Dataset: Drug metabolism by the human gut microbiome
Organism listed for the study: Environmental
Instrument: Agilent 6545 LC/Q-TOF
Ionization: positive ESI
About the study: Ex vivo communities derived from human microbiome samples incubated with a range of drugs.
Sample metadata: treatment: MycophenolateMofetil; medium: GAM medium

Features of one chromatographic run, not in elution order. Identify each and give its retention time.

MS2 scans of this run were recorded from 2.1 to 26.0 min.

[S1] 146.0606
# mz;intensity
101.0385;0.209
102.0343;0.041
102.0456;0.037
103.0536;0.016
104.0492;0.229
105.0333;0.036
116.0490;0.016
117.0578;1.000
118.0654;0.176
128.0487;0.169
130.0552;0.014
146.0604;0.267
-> Composition C9H8NO+; not identified further. (p = 1.00). Observed at 5.6 min.
Fragment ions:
- m/z 146.0604 C9H8NO+ precursor
- m/z 128.0487 C9H6N+ loss of H2O
- m/z 118.0654 C8H8N+ loss of CO
- m/z 117.0578 C8H7N+•
- m/z 104.0492 C7H6N+ loss of C2H2O
- m/z 102.0343 C7H4N+ loss of C2H4O
- m/z 101.0385 C8H5+ loss of CH3NO

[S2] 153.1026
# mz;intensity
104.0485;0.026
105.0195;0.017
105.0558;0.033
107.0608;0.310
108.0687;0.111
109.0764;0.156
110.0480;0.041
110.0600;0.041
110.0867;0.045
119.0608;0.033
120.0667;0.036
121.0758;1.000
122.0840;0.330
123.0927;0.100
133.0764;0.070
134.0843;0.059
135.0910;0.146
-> C8H13N2O+; most likely C8H12N2O as [M+H]+. No structure assigned. (p = 0.97). Observed at 5.2 min.
Fragment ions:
- m/z 135.0910 C8H11N2+ loss of H2O
- m/z 123.0927 C7H11N2+ loss of CH2O
- m/z 122.0840 C7H10N2+•
- m/z 121.0758 C7H9N2+ loss of CH4O
- m/z 110.0600 C6H8NO+ loss of C2H5N
- m/z 109.0764 C6H9N2+ loss of C2H4O
- m/z 108.0687 C6H8N2+•
- m/z 107.0608 C6H7N2+ loss of C2H6O
Possible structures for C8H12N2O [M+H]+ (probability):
- 2-(3,6-dimethylpyrazin-2-yl)ethanol, Cc1cnc(C)c(CCO)n1 13%
- Cc1cnc(CCO)c(C)n1 (in silico) 4%
- not listed 83%

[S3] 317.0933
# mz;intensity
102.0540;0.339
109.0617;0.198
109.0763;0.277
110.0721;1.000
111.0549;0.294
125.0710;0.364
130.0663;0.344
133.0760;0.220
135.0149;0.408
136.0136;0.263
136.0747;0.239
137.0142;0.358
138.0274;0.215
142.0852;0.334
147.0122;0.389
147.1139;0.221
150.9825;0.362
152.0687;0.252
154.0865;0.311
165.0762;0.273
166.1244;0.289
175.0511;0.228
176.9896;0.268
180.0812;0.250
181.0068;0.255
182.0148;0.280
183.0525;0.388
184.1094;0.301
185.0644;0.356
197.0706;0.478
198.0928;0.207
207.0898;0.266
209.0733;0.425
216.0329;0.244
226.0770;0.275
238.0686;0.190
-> C14H18N2NaO3S+; most likely C14H18N2O3S as [M+Na]+. No structure assigned. Likely class: Carboxylic acids and derivatives. This ion alone may not settle the call. (p = 0.91). Observed at 6.0 min.
Fragment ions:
- m/z 226.0770 C10H14N2O2S+•
- m/z 216.0329 C9H9N2NaOS+•
- m/z 207.0898 C12H12N2Na+ loss of C2H6O3S
- m/z 197.0706 C12H9N2O+ loss of C2H9NaO2S
- m/z 184.1094 C11H15NNa+ loss of C3H3NO3S
- m/z 183.0525 C9H8N2NaO+ loss of C5H10O2S
- m/z 182.0148 C7H6N2O2S+•
- m/z 181.0068 C7H5N2O2S+ loss of C7H13NaO
- m/z 154.0865 C8H12NO2+ loss of C6H6NNaOS
- m/z 152.0687 C6H11NNaO2+ loss of C8H7NOS
- m/z 150.9825 C5H4NaO2S+ loss of C9H14N2O
- m/z 147.0122 C6H6NNaS+•
- m/z 137.0142 C4H6N2NaS+ loss of C10H12O3
- m/z 136.0747 C8H10NO+ loss of C6H8NNaO2S
- m/z 133.0760 C8H9N2+ loss of C6H9NaO3S
- m/z 125.0710 C6H9N2O+ loss of C8H9NaO2S
- m/z 111.0549 C5H7N2O+
- m/z 109.0763 C6H9N2+
- m/z 102.0540 C4H8NO2+

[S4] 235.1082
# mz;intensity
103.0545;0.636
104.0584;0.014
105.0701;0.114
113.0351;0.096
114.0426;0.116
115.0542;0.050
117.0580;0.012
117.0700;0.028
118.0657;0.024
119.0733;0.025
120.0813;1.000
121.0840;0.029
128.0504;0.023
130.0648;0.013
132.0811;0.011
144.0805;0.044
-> C12H15N2O3+; most likely C12H14N2O3 as [M+H]+. No structure assigned. Likely class: Carboxylic acids and derivatives. (p = 0.99). Observed at 5.5 min.
Fragment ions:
- m/z 144.0805 C10H10N+ loss of C2H5NO3
- m/z 120.0813 C8H10N+ loss of C4H5NO3
- m/z 115.0542 C9H7+ loss of C3H8N2O3
- m/z 113.0351 C4H5N2O2+ loss of C8H10O
- m/z 105.0701 C8H9+ loss of C4H6N2O3
- m/z 103.0545 C8H7+ loss of C4H8N2O3
Possible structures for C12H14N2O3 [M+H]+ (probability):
- CYCLO(-PHE-SER), O=C1NC(Cc2ccccc2)C(=O)NC1CO 41%
- 6-benzyl-3-hydroxy-3-methylpiperazine-2,5-dione, CC1(O)NC(=O)C(Cc2ccccc2)NC1=O 6%
- NC(CO)C1=NC(Cc2ccccc2)C(=O)O1 (in silico) 3%
- not listed 50%

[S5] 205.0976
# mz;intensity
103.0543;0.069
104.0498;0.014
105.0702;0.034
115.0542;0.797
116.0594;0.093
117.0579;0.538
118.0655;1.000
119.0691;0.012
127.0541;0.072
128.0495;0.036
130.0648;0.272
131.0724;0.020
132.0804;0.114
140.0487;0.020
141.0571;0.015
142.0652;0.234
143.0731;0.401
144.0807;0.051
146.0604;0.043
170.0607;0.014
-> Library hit: Tryptophan; C11H12N2O2; [M+H]+; NC(Cc1c[nH]c2ccccc12)C(=O)O. Class: Organoheterocyclic compounds > Indoles and derivatives. Observed at 5.7 min.
Fragment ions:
- m/z 170.0607 C11H8NO+ loss of H2O + NH3
- m/z 146.0604 C9H8NO+ loss of C2H5NO
- m/z 144.0807 C10H10N+ loss of CH3NO2
- m/z 143.0731 C10H9N+•
- m/z 142.0652 C10H8N+ loss of CH5NO2
- m/z 140.0487 C10H6N+ loss of CH7NO2
- m/z 132.0804 C9H10N+ (piece *Cc1c[nH]c2ccccc12)
- m/z 130.0648 C9H8N+ indolylmethyl (quinolinium)
- m/z 128.0495 C9H6N+ loss of C2H7NO2
- m/z 127.0541 C10H7+ loss of CH6N2O2
- m/z 118.0655 C8H8N+ (piece *c1c[nH]c2ccccc12)
- m/z 117.0579 C8H7N+•
- m/z 115.0542 C9H7+ loss of C2H6N2O2
- m/z 105.0702 C8H9+ loss of C3H4N2O2
- m/z 103.0543 C8H7+ loss of C3H6N2O2

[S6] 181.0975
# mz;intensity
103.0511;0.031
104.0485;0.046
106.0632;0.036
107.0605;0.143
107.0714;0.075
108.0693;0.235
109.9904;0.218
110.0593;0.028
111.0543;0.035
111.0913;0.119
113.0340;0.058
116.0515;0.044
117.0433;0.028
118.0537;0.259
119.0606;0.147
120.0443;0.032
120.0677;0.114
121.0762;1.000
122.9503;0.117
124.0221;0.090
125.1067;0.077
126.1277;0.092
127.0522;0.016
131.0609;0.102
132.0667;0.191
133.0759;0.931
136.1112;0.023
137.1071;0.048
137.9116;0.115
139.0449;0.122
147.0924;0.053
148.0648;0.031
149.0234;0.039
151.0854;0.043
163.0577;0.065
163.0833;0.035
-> Composition C9H13N2O2+; not identified further. (p = 0.97). Observed at 5.3 min.
Fragment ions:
- m/z 137.1071 C8H13N2+ loss of CO2
- m/z 133.0759 C8H9N2+ loss of CH4O2
- m/z 131.0609 C8H7N2+ loss of CH6O2
- m/z 125.1067 C7H13N2+ loss of C2O2
- m/z 121.0762 C7H9N2+ loss of C2H4O2
- m/z 120.0677 C7H8N2+•
- m/z 119.0606 C7H7N2+ loss of C2H6O2
- m/z 113.0340 C4H5N2O2+ loss of C5H8
- m/z 111.0913 C6H11N2+ loss of C3H2O2
- m/z 107.0605 C6H7N2+ loss of C3H6O2

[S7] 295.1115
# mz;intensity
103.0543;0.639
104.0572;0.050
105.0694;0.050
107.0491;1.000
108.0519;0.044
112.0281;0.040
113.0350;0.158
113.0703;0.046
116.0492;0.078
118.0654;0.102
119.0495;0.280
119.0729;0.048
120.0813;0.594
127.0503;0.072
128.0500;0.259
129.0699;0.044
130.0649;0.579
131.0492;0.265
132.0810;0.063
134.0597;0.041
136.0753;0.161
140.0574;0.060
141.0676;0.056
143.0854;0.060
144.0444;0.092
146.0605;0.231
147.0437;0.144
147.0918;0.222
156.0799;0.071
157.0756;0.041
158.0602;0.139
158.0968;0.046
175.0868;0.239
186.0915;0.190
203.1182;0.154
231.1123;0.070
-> C14H19N2O3S+; most likely C14H18N2O3S as [M+H]+. No structure assigned. Likely class: Carboxylic acids and derivatives. (p = 0.97). Observed at 6.0 min.
Fragment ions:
- m/z 231.1123 C13H15N2O2+ loss of CH4OS
- m/z 203.1182 C12H15N2O+ loss of C2H4O2S
- m/z 186.0915 C12H12NO+ loss of C2H7NO2S
- m/z 175.0868 C10H11N2O+ loss of C4H8O2S
- m/z 158.0968 C11H12N+ loss of C3H7NO3S
- m/z 158.0602 C10H8NO+ loss of C4H11NO2S
- m/z 157.0756 C10H9N2+ loss of C4H10O3S
- m/z 156.0799 C11H10N+ loss of C3H9NO3S
- m/z 147.0918 C9H11N2+ loss of C5H8O3S
- m/z 147.0437 C9H7O2+ loss of C5H12N2OS
- m/z 146.0605 C9H8NO+ loss of C5H11NO2S
- m/z 144.0444 C9H6NO+ loss of C5H13NO2S
- m/z 143.0854 C11H11+ loss of C3H8N2O3S
- m/z 136.0753 C8H10NO+ loss of C6H9NO2S
- m/z 134.0597 C8H8NO+ loss of C6H11NO2S
- m/z 132.0810 C9H10N+ loss of C5H9NO3S
- m/z 131.0492 C9H7O+ loss of C5H12N2O2S
- m/z 130.0649 C9H8N+ loss of C5H11NO3S
- m/z 129.0699 C10H9+ loss of C4H10N2O3S
- m/z 128.0500 C9H6N+ loss of C5H13NO3S
- m/z 127.0503 C5H7N2O2+ loss of C9H12OS
- m/z 120.0813 C8H10N+ loss of C6H9NO3S
- m/z 119.0495 C8H7O+ loss of C6H12N2O2S
- m/z 118.0654 C8H8N+ loss of C6H11NO3S
- m/z 116.0492 C8H6N+ loss of C6H13NO3S
- m/z 113.0703 C5H9N2O+ loss of C9H10O2S
- m/z 113.0350 C4H5N2O2+ loss of C10H14OS
- m/z 107.0491 C7H7O+ loss of C7H12N2O2S
- m/z 105.0694 C8H9+ loss of C6H10N2O3S
- m/z 103.0543 C8H7+ loss of C6H12N2O3S
